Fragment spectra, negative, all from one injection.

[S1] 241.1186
m/z 96.9597 ... 5 | 109.0405 ... 1 | 119.0499 ... 15 = C8H7O- | 127.0510 ... 6 = C5H7N2O2- | 128.0351 ... 1 | 128.0542 ... 4 | 145.0615 ... 31 = C5H9N2O3- (C6H8O lost) | 146.0648 ... 29 | 147.0659 ... 4 | 162.0552 ... 3 | 163.0396 ... 100 = C9H7O3- (C2H10N2O lost) | 198.1324 ... 2.
What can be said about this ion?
Best ion formula, uncertain: C11H17N2O4-. Class: Carboxylic acids and derivatives. Observed at 326 s. Energy setting: 35.

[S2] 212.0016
m/z 71.0739 ... 1 | 77.8779 ... 1 | 79.9571 ... 100 | 80.9649 ... 83 = HO3S- | 100.8524 ... 1 | 120.0447 ... 1 | 132.0451 ... 40 = C8H6NO- (SO3 lost) | 133.0485 ... 1 | 212.0016 ... 97 = C8H6NO4S- precursor.
What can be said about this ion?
Ion formula C8H6NO4S-; adduct and structure open. Observed at 327 s. Energy setting: 35.

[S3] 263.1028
m/z 109.0405 ... 2 | 127.0510 ... 16 = C5H7N2O2- | 128.0350 ... 3 | 128.0542 ... 9 | 129.0383 ... 2 | 145.0615 ... 100 = C5H9N2O3- from *NC(CCC(N)=O)C(=O)O | 146.0648 ... 63 | 147.0658 ... 6 | 170.0039 ... 2 | 182.0536 ... 2 | 185.0274 ... 3.
Annotation?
[M-H]- of C13H16N2O4: Phenylacetylglutamine, NC(=O)CCC(NC(=O)Cc1ccccc1)C(=O)O. Observed at 322 s. Energy setting: 35.
Chance of each structure for C13H16N2O4 [M-H]-: Phenylacetylglutamine, NC(=O)CCC(NC(=O)Cc1ccccc1)C(=O)O (99%); something else (1%)

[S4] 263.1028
m/z 63.9106 ... 1 | 109.0408 ... 1 | 110.0440 ... 1 | 124.8885 ... 1 | 127.0509 ... 15 = C5H7N2O2- | 128.0351 ... 3 | 128.0486 ... 2 | 128.0545 ... 9 | 129.0386 ... 1 | 145.0615 ... 100 = C5H9N2O3- from *NC(CCC(N)=O)C(=O)O | 146.0584 ... 8 | 146.0648 ... 64 | 147.0658 ... 6 | 159.1715 ... 1.
Identity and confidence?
[M-H]- of C13H16N2O4: Phenylacetylglutamine, NC(=O)CCC(NC(=O)Cc1ccccc1)C(=O)O. Observed at 321 s. Energy setting: 35.
Chance of each structure for C13H16N2O4 [M-H]-: Phenylacetylglutamine, NC(=O)CCC(NC(=O)Cc1ccccc1)C(=O)O (99%); something else (1%)

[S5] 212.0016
m/z 76.0804 ... 1 | 79.9571 ... 98 | 80.9649 ... 88 = HO3S- | 132.0452 ... 40 = C8H6NO- (SO3 lost) | 133.0483 ... 2 | 212.0017 ... 100 = C8H6NO4S- precursor.
What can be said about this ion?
Ion formula C8H6NO4S-; adduct and structure open. Observed at 326 s. Energy setting: 35.

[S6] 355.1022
m/z 57.0345 ... 6 = C3H5O- | 59.0137 ... 19 = C2H3O2- | 71.0136 ... 27 = C3H3O2- | 72.9929 ... 20 = C2HO3- | 85.0292 ... 40 = C4H5O2- | 89.0242 ... 20 = C3H5O3- | 95.0135 ... 14 = C5H3O2- | 113.0241 ... 100 = C5H5O3- | 115.0034 ... 16 = C4H3O4- | 133.0138 ... 20 | 135.0812 ... 10 = C9H11O- | 175.0241 ... 10 = C6H7O6- | 179.0708 ... 83 = C10H11O3- | 180.0743 ... 6.
Annotation?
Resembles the [M-H]- spectrum of 4-Methylumbelliferyl glucuronide (Cc1cc(=O)oc2cc(OC3OC(C(=O)O)C(O)C(O)C3O)ccc12, m/z 351.0722); the precursor differs by +H4. 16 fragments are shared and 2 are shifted. So [M-H]- of C16H20O9. Most simply four more hydrogens, position undetermined. Treat the relationship as a lead only. Observed at 325 s. Energy setting: 35.

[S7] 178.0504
m/z 53.0358 ... 1 | 56.0141 ... 3 | 77.0395 ... 5 = C6H5- | 108.0562 ... 1 | 118.0809 ... 1 | 127.8528 ... 1 | 132.0450 ... 3 | 134.0608 ... 100 = C8H8NO- (CO2 lost) | 135.0448 ... 2 | 135.0580 ... 1 | 135.0644 ... 9 | 175.0321 ... 2 | 178.0505 ... 55 = C9H8NO3- precursor.
Best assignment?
Ion formula C9H8NO3-; adduct and structure open. Observed at 324 s. Energy setting: 35.

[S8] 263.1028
m/z 109.0405 ... 2 | 127.0509 ... 17 = C5H7N2O2- | 128.0350 ... 3 | 145.0615 ... 100 = C5H9N2O3- | 146.0649 ... 5 | 181.0502 ... 3 | 263.1030 ... 1 = C13H15N2O4- precursor.
Which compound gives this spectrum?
Ion formula C13H15N2O4-; adduct and structure open. Class: Carboxylic acids and derivatives. Observed at 323 s. Energy setting: 35.

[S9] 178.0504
m/z 43.9338 ... 1 | 56.0140 ... 3 | 77.0394 ... 4 = C6H5- | 132.0453 ... 2 | 134.0608 ... 100 = C8H8NO- (CO2 lost) | 135.0641 ... 7 | 159.0445 ... 1 | 178.0504 ... 50 = C9H8NO3- precursor.
Identity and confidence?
Ion formula C9H8NO3-; adduct and structure open. Observed at 321 s. Energy setting: 35.

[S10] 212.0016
m/z 66.9638 ... 1 | 79.9571 ... 100 | 80.9649 ... 88 = HO3S- | 97.0940 ... 1 | 132.0451 ... 39 = C8H6NO- (SO3 lost) | 133.0484 ... 2 | 212.0017 ... 94 = C8H6NO4S- precursor.
Annotation?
Ion formula C8H6NO4S-; adduct and structure open. Class: Organic sulfuric acids and derivatives. Observed at 325 s. Energy setting: 35.

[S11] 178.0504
m/z 42.9177 ... 1 | 43.9461 ... 1 | 56.0141 ... 4 = C2H2NO- | 75.0084 ... 1 | 77.0395 ... 4 = C6H5- | 111.9195 ... 1 | 123.1559 ... 1 | 132.0452 ... 2 | 134.0609 ... 100 = C8H8NO- (CO2 lost) | 135.0448 ... 1 | 135.0637 ... 6 | 159.0874 ... 1 | 168.8483 ... 1 | 178.0505 ... 47 = C9H8NO3- precursor.
What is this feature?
Ion formula C9H8NO3-; adduct and structure open. Observed at 325 s. Energy setting: 35.

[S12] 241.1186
m/z 109.0405 ... 2 | 127.0510 ... 20 = C5H7N2O2- | 128.0348 ... 4 | 145.0615 ... 100 = C5H9N2O3- (C6H8O lost) | 146.0585 ... 1 | 146.0649 ... 5 | 161.0242 ... 1 | 179.1186 ... 1 | 197.1290 ... 9 = C10H17N2O2- (CO2 lost) | 198.1322 ... 1 | 241.1190 ... 6 = C11H17N2O4- precursor.
What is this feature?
Ion formula C11H17N2O4-; adduct and structure open. Observed at 327 s. Energy setting: 35.

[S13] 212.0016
m/z 79.9571 ... 88 | 80.9649 ... 79 = HO3S- | 109.8891 ... 1 | 109.9091 ... 1 | 132.0451 ... 39 = C8H6NO- (SO3 lost) | 133.0485 ... 3 | 212.0017 ... 100 = C8H6NO4S- precursor.
What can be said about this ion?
Ion formula C8H6NO4S-; adduct and structure open. Class: Organic sulfuric acids and derivatives. Observed at 322 s. Energy setting: 35.

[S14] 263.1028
m/z 109.0406 ... 2 | 127.0509 ... 15 = C5H7N2O2- | 128.0350 ... 2 | 145.0615 ... 100 = C5H9N2O3- | 146.0648 ... 5.
Which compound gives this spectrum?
Ion formula C13H15N2O4-; adduct and structure open. Observed at 321 s. Energy setting: 35.

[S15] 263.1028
m/z 109.0405 ... 2 | 127.0510 ... 16 = C5H7N2O2- | 128.0349 ... 4 | 145.0614 ... 100 = C5H9N2O3- | 146.0648 ... 5 | 181.0502 ... 2.
Identity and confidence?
Ion formula C13H15N2O4-; adduct and structure open. Observed at 324 s. Energy setting: 35.

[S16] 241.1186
m/z 101.0718 ... 1 | 109.0404 ... 2 | 127.0510 ... 18 = C5H7N2O2- | 128.0350 ... 4 = C5H6NO3- | 145.0615 ... 100 = C5H9N2O3- (C6H8O lost) | 146.0649 ... 7 | 179.1185 ... 1 | 197.1289 ... 3 | 241.1189 ... 3 = C11H17N2O4- precursor.
What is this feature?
Ion formula C11H17N2O4-; adduct and structure open. Observed at 326 s. Energy setting: 35.

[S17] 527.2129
m/z 79.9572 ... 3 | 80.9650 ... 2 | 127.0510 ... 8 = C5H7N2O2- | 128.0351 ... 1 | 145.0615 ... 100 = C5H9N2O3- | 146.0649 ... 4 | 159.1400 ... 1 | 212.0017 ... 31 | 245.0920 ... 2 | 263.1028 ... 16 = C13H15N2O4- | 264.1068 ... 2 | 314.1062 ... 3 | 344.1167 ... 1 | 403.1073 ... 1.
Which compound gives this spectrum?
Ion formula C26H31N4O8-; adduct and structure open. Observed at 320 s. Energy setting: 35.
Chance of each structure for C13H16N2O4 [2M-H]-: Phenylacetylglutamine, NC(=O)CCC(NC(=O)Cc1ccccc1)C(=O)O (30%); something else (70%)

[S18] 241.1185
m/z 101.0717 ... 1 | 109.0404 ... 2 | 127.0509 ... 18 = C5H7N2O2- | 128.0350 ... 4 | 145.0615 ... 100 = C5H9N2O3- (C6H8O lost) | 146.0648 ... 5 | 179.1185 ... 1 | 241.1187 ... 2 = C11H17N2O4- precursor.
Annotation?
Ion formula C11H17N2O4-; adduct and structure open. Class: Carboxylic acids and derivatives. Observed at 323 s. Energy setting: 35.

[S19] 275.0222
m/z 59.0137 ... 4 = C2H3O2- | 79.9571 ... 16 | 80.9650 ... 2 = HO3S- | 123.0449 ... 6 = C7H7O2- | 133.0656 ... 5 | 136.0528 ... 4 | 151.0762 ... 3 = C9H11O2- | 177.0552 ... 33 | 178.0584 ... 2 | 195.0656 ... 100 = C10H11O4- (SO3 lost) | 196.0071 ... 2 | 196.0690 ... 8 | 211.0607 ... 2 | 275.0223 ... 66 = C10H11O7S- precursor.
Identity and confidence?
Tentative: Dihydro-ferulic acid sulfate (C10H12O7S, [M-H]-), C(Cc1ccc(OS(=O)(=O)O)c(OC)c1)C(=O)O, or a close isomer. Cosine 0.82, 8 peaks. Observed at 325 s. Energy setting: 35.

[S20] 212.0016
m/z 49.9976 ... 1 | 65.0603 ... 1 | 79.9571 ... 94 | 80.9649 ... 82 = HO3S- | 83.9154 ... 1 | 84.9865 ... 1 | 86.9706 ... 1 | 120.0452 ... 1 | 124.1408 ... 1 | 132.0451 ... 47 = C8H6NO- (SO3 lost) | 133.0486 ... 3 | 145.0622 ... 1 | 212.0017 ... 100 = C8H6NO4S- precursor.
What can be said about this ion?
Ion formula C8H6NO4S-; adduct and structure open. Class: Organic sulfuric acids and derivatives. Observed at 323 s. Energy setting: 35.

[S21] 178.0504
m/z 56.0140 ... 2 | 77.0395 ... 4 = C6H5- | 117.0101 ... 1 | 132.0457 ... 2 | 134.0608 ... 100 = C8H8NO- (CO2 lost) | 135.0579 ... 1 | 135.0640 ... 7 | 136.9058 ... 1 | 159.1251 ... 2 | 159.1964 ... 1 | 178.0505 ... 58 = C9H8NO3- precursor.
Annotation?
Ion formula C9H8NO3-; adduct and structure open. Observed at 322 s. Energy setting: 35.

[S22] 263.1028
m/z 109.0406 ... 2 | 127.0510 ... 17 = C5H7N2O2- | 128.0350 ... 3 | 145.0615 ... 100 = C5H9N2O3- from *NC(CCC(N)=O)C(=O)O | 146.0582 ... 1 | 146.0648 ... 6 | 181.0502 ... 1.
Best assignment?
[M-H]- of C13H16N2O4: Phenylacetylglutamine, NC(=O)CCC(NC(=O)Cc1ccccc1)C(=O)O. Observed at 326 s. Energy setting: 35.
Chance of each structure for C13H16N2O4 [M-H]-: Phenylacetylglutamine, NC(=O)CCC(NC(=O)Cc1ccccc1)C(=O)O (97%); something else (3%)

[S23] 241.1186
m/z 101.0718 ... 2 | 109.0403 ... 3 | 127.0510 ... 19 = C5H7N2O2- | 128.0350 ... 4 | 145.0615 ... 100 = C5H9N2O3- (C6H8O lost) | 146.0648 ... 6 | 241.1189 ... 2 = C11H17N2O4- precursor.
What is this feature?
Ion formula C11H17N2O4-; adduct and structure open. Observed at 324 s. Energy setting: 35.

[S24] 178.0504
m/z 56.0141 ... 4 | 58.8948 ... 1 | 77.0394 ... 4 | 132.0451 ... 2 | 134.0609 ... 100 = C8H8NO- (CO2 lost) | 135.0638 ... 8 | 154.0680 ... 1 | 178.0506 ... 55 = C9H8NO3- precursor.
Identity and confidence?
Ion formula C9H8NO3-; adduct and structure open. Observed at 323 s. Energy setting: 35.

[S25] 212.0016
m/z 79.9571 ... 91 | 80.9649 ... 80 = HO3S- | 132.0452 ... 36 = C8H6NO- (SO3 lost) | 133.0484 ... 2 | 159.1713 ... 1 | 166.9925 ... 1 | 212.0017 ... 100 = C8H6NO4S- precursor.
Which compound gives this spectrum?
Ion formula C8H6NO4S-; adduct and structure open. Class: Organic sulfuric acids and derivatives. Observed at 324 s. Energy setting: 35.

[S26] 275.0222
m/z 59.0137 ... 7 = C2H3O2- acetate or sugar cross-ring ion | 79.9571 ... 23 | 80.9649 ... 3 = HO3S- | 123.0449 ... 2 = C7H7O2- | 136.0527 ... 6 | 151.0761 ... 4 = C9H11O2- | 177.0556 ... 3 | 180.0424 ... 2 | 195.0656 ... 100 = C10H11O4- from *Oc1ccc(CCC(=O)O)cc1OC | 196.0692 ... 8 | 275.0222 ... 32 = C10H11O7S- precursor.
Identity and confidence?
Level 2: Dihydro-ferulic acid sulfate | C10H12O7S | [M-H]- | COc1cc(CCC(=O)O)ccc1OS(=O)(=O)O. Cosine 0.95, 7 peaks. Observed at 327 s. Energy setting: 35.

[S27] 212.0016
m/z 51.0645 ... 1 | 64.9063 ... 1 | 79.9571 ... 91 | 80.9649 ... 84 = HO3S- | 81.9271 ... 1 | 82.0786 ... 1 | 125.8721 ... 1 | 132.0451 ... 43 = C8H6NO- (SO3 lost) | 141.8682 ... 1 | 150.9716 ... 1 | 195.1363 ... 1 | 212.0016 ... 100 = C8H6NO4S- precursor.
Which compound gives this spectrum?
Ion formula C8H6NO4S-; adduct and structure open. Observed at 321 s. Energy setting: 35.

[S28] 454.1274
m/z 79.9571 ... 12 | 80.9649 ... 15 = HO3S- | 132.0452 ... 5 = C8H6NO- | 191.0706 ... 1 | 212.0017 ... 100 = C8H6NO4S- | 213.0053 ... 9.
Annotation?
Best ion formula, uncertain: C19H24N3O8S-. Observed at 325 s. Energy setting: 35.

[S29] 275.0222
m/z 59.0137 ... 8 = C2H3O2- acetate or sugar cross-ring ion | 79.9571 ... 20 | 80.9648 ... 4 = HO3S- | 123.0449 ... 1 = C7H7O2- | 133.0656 ... 1 | 136.0527 ... 6 | 151.0762 ... 3 = C9H11O2- | 177.0551 ... 6 | 180.0422 ... 3 | 195.0656 ... 100 = C10H11O4- from *Oc1ccc(CCC(=O)O)cc1OC | 196.0071 ... 2 | 196.0691 ... 9 | 275.0223 ... 32 = C10H11O7S- precursor.
Annotation?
Level 2: Dihydro-ferulic acid sulfate | C10H12O7S | [M-H]- | COc1cc(CCC(=O)O)ccc1OS(=O)(=O)O. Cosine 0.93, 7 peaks. Observed at 326 s. Energy setting: 35.

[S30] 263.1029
m/z 109.0404 ... 2 | 127.0510 ... 14 = C5H7N2O2- | 128.0351 ... 3 | 145.0615 ... 100 = C5H9N2O3- from *NC(CCC(N)=O)C(=O)O | 146.0648 ... 5.
What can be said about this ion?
[M-H]- of C13H16N2O4: Phenylacetylglutamine, NC(=O)CCC(NC(=O)Cc1ccccc1)C(=O)O. Observed at 327 s. Energy setting: 35.
Chance of each structure for C13H16N2O4 [M-H]-: Phenylacetylglutamine, NC(=O)CCC(NC(=O)Cc1ccccc1)C(=O)O (97%); something else (3%)

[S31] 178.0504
m/z 46.0681 ... 1 | 56.0141 ... 4 = C2H2NO- | 59.0624 ... 1 | 77.0394 ... 4 = C6H5- | 92.8688 ... 1 | 98.9555 ... 1 | 132.0452 ... 2 | 134.0608 ... 100 = C8H8NO- (CO2 lost) | 135.0451 ... 6 = C8H7O2- (HNCO lost) | 135.0641 ... 6 | 178.0504 ... 53 = C9H8NO3- precursor.
Identity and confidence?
Ion formula C9H8NO3-; adduct and structure open. Observed at 326 s. Energy setting: 35.

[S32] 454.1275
m/z 79.9571 ... 11 | 80.9649 ... 15 = HO3S- | 132.0452 ... 4 | 191.0706 ... 1 | 212.0016 ... 100 = C8H6NO4S- | 213.0053 ... 6.
What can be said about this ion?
Best ion formula, uncertain: C19H24N3O8S-. Observed at 326 s. Energy setting: 35.

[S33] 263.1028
m/z 109.0402 ... 2 | 127.0510 ... 17 = C5H7N2O2- | 128.0350 ... 3 | 145.0615 ... 100 = C5H9N2O3- | 146.0649 ... 5 | 181.0501 ... 2 | 263.1030 ... 1 = C13H15N2O4- precursor.
Annotation?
Ion formula C13H15N2O4-; adduct and structure open. Observed at 322 s. Energy setting: 35.

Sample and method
Instrument: Thermo Orbitrap Exploris 480
Run type: pooled QC
Run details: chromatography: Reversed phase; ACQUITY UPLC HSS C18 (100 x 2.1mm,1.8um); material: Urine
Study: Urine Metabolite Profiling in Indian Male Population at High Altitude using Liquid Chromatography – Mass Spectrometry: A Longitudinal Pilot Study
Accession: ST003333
